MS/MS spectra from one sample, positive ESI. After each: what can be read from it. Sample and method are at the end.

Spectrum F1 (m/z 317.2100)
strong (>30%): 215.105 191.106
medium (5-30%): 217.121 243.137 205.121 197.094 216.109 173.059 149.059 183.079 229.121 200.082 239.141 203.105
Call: Composition C20H29O3+; not identified further. tR 416 s.
Fragment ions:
  243.137 C16H19O2+ (C4H10O lost)
  239.141 C17H19O+ (C3H10O2 lost)
  229.121 C15H17O2+ (C5H12O lost)
  217.121 C14H17O2+ (C6H12O lost)
  215.105 C14H15O2+ (C6H14O lost)
  205.121 C13H17O2+ (C7H12O lost)
  203.105 C13H15O2+ (C7H14O lost)
  191.106 C12H15O2+ (C8H14O lost)
  173.059 C11H9O2+ (C9H20O lost)
  149.059 C9H9O2+ (C11H20O lost)

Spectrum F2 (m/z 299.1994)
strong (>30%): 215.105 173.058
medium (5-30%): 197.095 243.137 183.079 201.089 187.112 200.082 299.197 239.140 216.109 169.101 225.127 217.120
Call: Composition C20H27O2+; not identified further. tR 418 s.
Fragment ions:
  299.197 precursor
  243.137 C16H19O2+ (C4H8 lost)
  239.140 C17H19O+ (C3H8O lost)
  225.127 C16H17O+ (C4H10O lost)
  217.120 C14H17O2+ (C6H10 lost)
  215.105 C14H15O2+ (C6H12 lost)
  201.089 C13H13O2+ (C7H14 lost)
  197.095 C14H13O+ (C6H14O lost)
  187.112 C13H15O+ (C7H12O lost)
  183.079 C13H11O+ (C7H16O lost)
  173.058 C11H9O2+ (C9H18 lost)
  169.101 C13H13+ (C7H14O2 lost)

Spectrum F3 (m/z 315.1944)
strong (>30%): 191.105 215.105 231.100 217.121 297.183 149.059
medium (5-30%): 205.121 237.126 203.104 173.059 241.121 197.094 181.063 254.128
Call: Composition C20H27O3+; not identified further. tR 424 s.
Fragment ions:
  297.183 C20H25O2+ (H2O lost)
  241.121 C16H17O2+ (C4H10O lost)
  237.126 C17H17O+ (C3H10O2 lost)
  231.100 C14H15O3+ (C6H12 lost)
  217.121 C14H17O2+ (C6H10O lost)
  215.105 C14H15O2+ (C6H12O lost)
  205.121 C13H17O2+ (C7H10O lost)
  203.104 C13H15O2+ (C7H12O lost)
  197.094 C14H13O+ (C6H14O2 lost)
  191.105 C12H15O2+ (C8H12O lost)
  173.059 C11H9O2+ (C9H18O lost)
  149.059 C9H9O2+ (C11H18O lost)

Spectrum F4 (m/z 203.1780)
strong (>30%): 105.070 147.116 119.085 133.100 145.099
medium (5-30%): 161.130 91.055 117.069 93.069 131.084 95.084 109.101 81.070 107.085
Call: Composition C15H23+; not identified further. tR 424 s.
Fragment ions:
  161.130 C12H17+ (C3H6 lost)
  147.116 C11H15+ (C4H8 lost)
  145.099 C11H13+ (C4H10 lost)
  133.100 C10H13+ (C5H10 lost)
  131.084 C10H11+ (C5H12 lost)
  119.085 C9H11+ (C6H12 lost)
  117.069 C9H9+ (C6H14 lost)
  109.101 C8H13+ (C7H10 lost)
  107.085 C8H11+ (C7H12 lost)
  105.070 C8H9+ (C7H14 lost)
  95.084 C7H11+ (C8H12 lost)
  93.069 C7H9+ (C8H14 lost)
  81.070 C6H9+ (C9H14 lost)

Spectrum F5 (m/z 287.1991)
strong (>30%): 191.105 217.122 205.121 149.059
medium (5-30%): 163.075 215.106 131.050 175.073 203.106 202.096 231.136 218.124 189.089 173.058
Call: Composition C19H27O2+; not identified further. Likely class: Prenol lipids. tR 425 s.
Fragment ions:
  231.136 C15H19O2+ (C4H8 lost)
  217.122 C14H17O2+ (C5H10 lost)
  215.106 C14H15O2+ (C5H12 lost)
  205.121 C13H17O2+ (C6H10 lost)
  203.106 C13H15O2+ (C6H12 lost)
  191.105 C12H15O2+ (C7H12 lost)
  189.089 C12H13O2+ (C7H14 lost)
  175.073 C11H11O2+ (C8H16 lost)
  173.058 C11H9O2+ (C8H18 lost)
  163.075 C10H11O2+ (C9H16 lost)
  149.059 C9H9O2+ (C10H18 lost)

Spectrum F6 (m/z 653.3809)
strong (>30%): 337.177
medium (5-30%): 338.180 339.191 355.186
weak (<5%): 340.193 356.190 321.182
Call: Not annotated. tR 436 s.

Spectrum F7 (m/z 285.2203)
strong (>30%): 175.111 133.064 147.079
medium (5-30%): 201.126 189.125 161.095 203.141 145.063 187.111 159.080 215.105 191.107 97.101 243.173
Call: Composition C20H29O+; not identified further. tR 441 s.
Fragment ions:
  243.173 C17H23O+ (C3H6 lost)
  203.141 C14H19O+ (C6H10 lost)
  201.126 C14H17O+ (C6H12 lost)
  189.125 C13H17O+ (C7H12 lost)
  187.111 C13H15O+ (C7H14 lost)
  175.111 C12H15O+ (C8H14 lost)
  161.095 C11H13O+ (C9H16 lost)
  159.080 C11H11O+ (C9H18 lost)
  147.079 C10H11O+ (C10H18 lost)
  145.063 C10H9O+ (C10H20 lost)
  133.064 C9H9O+ (C11H20 lost)
  97.101 C7H13+ (C13H16O lost)

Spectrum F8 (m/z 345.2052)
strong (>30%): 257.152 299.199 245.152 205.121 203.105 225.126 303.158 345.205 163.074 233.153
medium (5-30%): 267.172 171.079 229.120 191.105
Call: C21H29O4+; most likely C21H28O4 as [M+H]+. No structure assigned. tR 442 s.
Fragment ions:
  345.205 precursor
  303.158 C18H23O4+ (C3H6 lost)
  299.199 C20H27O2+ (CH2O2 lost)
  267.172 C19H23O+ (C2H6O3 lost)
  257.152 C17H21O2+ (C4H8O2 lost)
  245.152 C16H21O2+ (C5H8O2 lost)
  233.153 C15H21O2+ (C6H8O2 lost)
  229.120 C15H17O2+ (C6H12O2 lost)
  225.126 C16H17O+ (C5H12O3 lost)
  205.121 C13H17O2+ (C8H12O2 lost)
  203.105 C13H15O2+ (C8H14O2 lost)
  191.105 C12H15O2+ (C9H14O2 lost)
  171.079 C12H11O+ (C9H18O3 lost)
  163.074 C10H11O2+ (C11H18O2 lost)

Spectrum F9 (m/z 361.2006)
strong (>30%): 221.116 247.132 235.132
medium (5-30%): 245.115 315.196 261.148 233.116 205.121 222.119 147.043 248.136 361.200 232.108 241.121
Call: Composition C21H29O5+; not identified further. tR 447 s.
Fragment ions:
  361.200 precursor
  315.196 C20H27O3+ (CH2O2 lost)
  261.148 C16H21O3+ (C5H8O2 lost)
  247.132 C15H19O3+ (C6H10O2 lost)
  245.115 C15H17O3+ (C6H12O2 lost)
  241.121 C16H17O2+ (C5H12O3 lost)
  235.132 C14H19O3+ (C7H10O2 lost)
  233.116 C14H17O3+ (C7H12O2 lost)
  221.116 C13H17O3+ (C8H12O2 lost)
  205.121 C13H17O2+ (C8H12O3 lost)
  147.043 C9H7O2+

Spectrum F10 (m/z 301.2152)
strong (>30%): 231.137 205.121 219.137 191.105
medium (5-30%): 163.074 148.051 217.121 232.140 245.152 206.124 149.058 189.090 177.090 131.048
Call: Composition C20H29O2+; not identified further. tR 447 s.
Fragment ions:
  245.152 C16H21O2+ (C4H8 lost)
  231.137 C15H19O2+ (C5H10 lost)
  219.137 C14H19O2+ (C6H10 lost)
  217.121 C14H17O2+ (C6H12 lost)
  205.121 C13H17O2+ (C7H12 lost)
  191.105 C12H15O2+ (C8H14 lost)
  189.090 C12H13O2+ (C8H16 lost)
  177.090 C11H13O2+ (C9H16 lost)
  163.074 C10H11O2+ (C10H18 lost)
  149.058 C9H9O2+ (C11H20 lost)
  131.048 C9H7O+ (C11H22O lost)

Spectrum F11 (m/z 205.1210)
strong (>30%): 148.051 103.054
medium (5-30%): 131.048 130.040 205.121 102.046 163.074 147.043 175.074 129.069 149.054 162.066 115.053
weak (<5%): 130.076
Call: Composition C13H17O2+; not identified further. Possibly formed in the source. tR 449 s.
Fragment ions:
  205.121 precursor
  175.074 C11H11O2+ (C2H6 lost)
  163.074 C10H11O2+ (C3H6 lost)
  147.043 C9H7O2+ (C4H10 lost)
  131.048 C9H7O+ (C4H10O lost)
  129.069 C10H9+ (C3H8O2 lost)
  115.053 C9H7+ (C4H10O2 lost)
  103.054 C8H7+ (C5H10O2 lost)

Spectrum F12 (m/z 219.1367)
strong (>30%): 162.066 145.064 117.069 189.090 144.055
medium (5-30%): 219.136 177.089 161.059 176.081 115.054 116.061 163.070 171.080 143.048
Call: Composition C14H19O2+; not identified further. tR 449 s.
Fragment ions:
  219.136 precursor
  189.090 C12H13O2+ (C2H6 lost)
  177.089 C11H13O2+ (C3H6 lost)
  171.080 C12H11O+ (C2H8O lost)
  161.059 C10H9O2+ (C4H10 lost)
  145.064 C10H9O+ (C4H10O lost)
  117.069 C9H9+ (C5H10O2 lost)
  115.054 C9H7+ (C5H12O2 lost)

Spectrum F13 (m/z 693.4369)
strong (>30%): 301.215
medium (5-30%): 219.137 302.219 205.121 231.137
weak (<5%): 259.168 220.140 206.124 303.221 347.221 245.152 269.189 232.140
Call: Composition C42H61O8+; not identified further. Likely class: Prenol lipids. tR 450 s.
Structure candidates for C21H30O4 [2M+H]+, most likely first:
  COc1c(C(C)C)cc2c(c1O)C1(C(=O)O)CCCC(C)(C)C1CC2: 0.23
  COc1c(O)c(C(C)C)cc2c1C1(C(=O)O)CCCC(C)(C)C1CC2: 0.18
  12-Hydroxy-11-methoxy-8,11,13-abietatrien-20-oic acid, CCCc1cc2c(c(OC)c1O)C1(C(=O)O)CCCC(C)(C)C1CC2: 0.16
  COC(=O)C12CCCC(C)(C)C1CCc1cc(C(C)C)c(O)c(O)c12: 0.08
  COc1c(C(C)C)cc2c(c1O)C1(C)CCCC(C)(C(=O)O)C1CC2: 0.03
  none of these: 0.32
Fragment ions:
  301.215 C20H29O2+
  259.168 C17H23O2+
  231.137 C15H19O2+
  219.137 C14H19O2+
  205.121 C13H17O2+

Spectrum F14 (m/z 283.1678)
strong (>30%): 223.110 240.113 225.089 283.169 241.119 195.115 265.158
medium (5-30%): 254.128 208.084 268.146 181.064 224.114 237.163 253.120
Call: Neutral formula C19H22O2 ([M+H]+); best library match Miltirone, SMILES CC(C)C1=Cc2ccc3c(c2C(=O)C1=O)CCCC3(C)C. tR 464 s.
Fragment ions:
  283.169 precursor
  265.158 C19H21O+ (H2O lost)
  253.120 C17H17O2+ (C2H6 lost)
  237.163 C18H21+ (CH2O2 lost)
  225.089 C15H13O2+ (C4H10 lost)
  223.110 C16H15O+ (C3H8O lost)
  195.115 C15H15+ (C4H8O2 lost)
  181.064 C13H9O+ (C6H14O lost)

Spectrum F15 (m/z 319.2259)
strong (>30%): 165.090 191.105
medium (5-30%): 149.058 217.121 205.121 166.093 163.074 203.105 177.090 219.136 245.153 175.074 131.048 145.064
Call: C20H31O3+; most likely C20H30O3 as [M+H]+. No structure assigned. tR 468 s.
Fragment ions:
  245.153 C16H21O2+ (C4H10O lost)
  219.136 C14H19O2+ (C6H12O lost)
  217.121 C14H17O2+ (C6H14O lost)
  205.121 C13H17O2+ (C7H14O lost)
  203.105 C13H15O2+ (C7H16O lost)
  191.105 C12H15O2+ (C8H16O lost)
  177.090 C11H13O2+ (C9H18O lost)
  175.074 C11H11O2+ (C9H20O lost)
  165.090 C10H13O2+ (C10H18O lost)
  163.074 C10H11O2+ (C10H20O lost)
  149.058 C9H9O2+ (C11H22O lost)
  145.064 C10H9O+ (C10H22O2 lost)
  131.048 C9H7O+ (C11H24O2 lost)

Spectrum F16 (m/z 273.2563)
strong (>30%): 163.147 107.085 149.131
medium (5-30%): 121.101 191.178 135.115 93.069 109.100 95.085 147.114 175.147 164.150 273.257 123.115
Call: Composition C20H33+; not identified further. tR 527 s.
Fragment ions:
  273.257 precursor
  191.178 C14H23+ (C6H10 lost)
  175.147 C13H19+ (C7H14 lost)
  163.147 C12H19+ (C8H14 lost)
  149.131 C11H17+ (C9H16 lost)
  147.114 C11H15+ (C9H18 lost)
  135.115 C10H15+ (C10H18 lost)
  123.115 C9H15+ (C11H18 lost)
  121.101 C9H13+ (C11H20 lost)
  109.100 C8H13+ (C12H20 lost)
  107.085 C8H11+ (C12H22 lost)
  95.085 C7H11+ (C13H22 lost)
  93.069 C7H9+ (C13H24 lost)

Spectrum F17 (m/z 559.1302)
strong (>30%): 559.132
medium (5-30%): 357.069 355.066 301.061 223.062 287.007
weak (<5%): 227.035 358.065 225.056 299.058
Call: Unassigned. tR 537 s.

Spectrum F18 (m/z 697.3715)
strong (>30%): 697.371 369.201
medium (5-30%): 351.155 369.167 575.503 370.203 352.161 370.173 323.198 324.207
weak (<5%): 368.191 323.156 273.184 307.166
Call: Not annotated. tR 545 s.

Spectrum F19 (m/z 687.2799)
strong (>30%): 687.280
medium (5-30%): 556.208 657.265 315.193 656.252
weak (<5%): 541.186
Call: Unassigned. tR 549 s.

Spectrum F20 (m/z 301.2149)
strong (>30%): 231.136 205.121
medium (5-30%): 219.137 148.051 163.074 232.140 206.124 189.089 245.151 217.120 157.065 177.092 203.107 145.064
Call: Composition C20H29O2+; not identified further. tR 559 s.
Fragment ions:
  245.151 C16H21O2+ (C4H8 lost)
  231.136 C15H19O2+ (C5H10 lost)
  219.137 C14H19O2+ (C6H10 lost)
  217.120 C14H17O2+ (C6H12 lost)
  205.121 C13H17O2+ (C7H12 lost)
  203.107 C13H15O2+ (C7H14 lost)
  189.089 C12H13O2+ (C8H16 lost)
  163.074 C10H11O2+ (C10H18 lost)
  157.065 C11H9O+ (C9H20O lost)
  145.064 C10H9O+ (C10H20O lost)

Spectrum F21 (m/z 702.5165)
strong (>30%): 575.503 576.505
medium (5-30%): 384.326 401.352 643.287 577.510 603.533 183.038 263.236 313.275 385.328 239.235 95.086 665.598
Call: Not annotated. tR 580 s.

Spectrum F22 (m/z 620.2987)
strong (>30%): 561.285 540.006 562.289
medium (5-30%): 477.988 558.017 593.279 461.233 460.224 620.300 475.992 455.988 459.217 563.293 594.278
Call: Unassigned. tR 581 s.

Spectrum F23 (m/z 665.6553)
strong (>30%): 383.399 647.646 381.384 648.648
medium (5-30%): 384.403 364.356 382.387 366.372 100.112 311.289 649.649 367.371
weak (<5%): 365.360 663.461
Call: C42H85N2O3+; most likely C42H84N2O3 as [M+H]+. No structure assigned. tR 679 s.
Structure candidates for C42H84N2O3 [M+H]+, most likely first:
  CCCCCCCCCCCCCCCCCC(=O)NCCCCCCNC(=O)CCCCCCCCCCC(O)CCCCCC (in silico): 0.19
  none of these: 0.81
Fragment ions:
  647.646 C42H83N2O2+ (H2O lost)
  383.399 C24H51N2O+
  381.384 C24H49N2O+
  366.372 C24H48NO+
  364.356 C24H46NO+
  100.112 C6H14N+

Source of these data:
Source given for the study: food metagenome
MS platform: maXis
Sample: method: dilution 1x
Dataset: GFOP - subsets - Qemistree
Accession: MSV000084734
